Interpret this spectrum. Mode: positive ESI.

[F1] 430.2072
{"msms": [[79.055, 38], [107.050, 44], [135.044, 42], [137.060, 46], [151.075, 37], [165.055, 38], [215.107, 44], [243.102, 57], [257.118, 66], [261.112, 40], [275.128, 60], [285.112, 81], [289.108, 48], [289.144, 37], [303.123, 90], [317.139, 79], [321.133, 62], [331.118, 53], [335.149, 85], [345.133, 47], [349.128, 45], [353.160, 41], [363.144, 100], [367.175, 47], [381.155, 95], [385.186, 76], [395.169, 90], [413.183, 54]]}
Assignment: Likely formula C20H28O9 ([M+NH4]+, ion C20H32NO9+). tR 7.3 min.
Peak assignments: 413.183 C20H29O9+ (NH3 lost); 385.186 C19H29O8+ (CH3NO lost); 381.155 C19H25O8+ (CH7NO lost); 367.175 C19H27O7+ (CH5NO2 lost); 363.144 C19H23O7+ (CH9NO2 lost); 353.160 C18H25O7+ (C2H7NO2 lost); 345.133 C19H21O6+ (CH11NO3 lost); 335.149 C18H23O6+ (C2H9NO3 lost); 331.118 C18H19O6+ (C2H13NO3 lost); 321.133 C17H21O6+; 317.139 C18H21O5+; 303.123 C17H19O5+; 289.144 C17H21O4+; 285.112 C17H17O4+; 215.107 C14H15O2+; 165.055 C9H9O3+; 151.075 C9H11O2+; 137.060 C8H9O2+; 135.044 C8H7O2+; 107.050 C7H7O+; 79.055 C6H7+

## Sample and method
Source given for the study: environmental samples
MS platform: Q Exactive
Study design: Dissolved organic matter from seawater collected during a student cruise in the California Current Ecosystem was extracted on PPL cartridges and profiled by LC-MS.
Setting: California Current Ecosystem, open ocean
Extract: solid-phase extraction, PPL cartridge
Material: seawater dissolved organic matter
Project: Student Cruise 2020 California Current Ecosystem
Keywords: DOM, Ocean, CCE
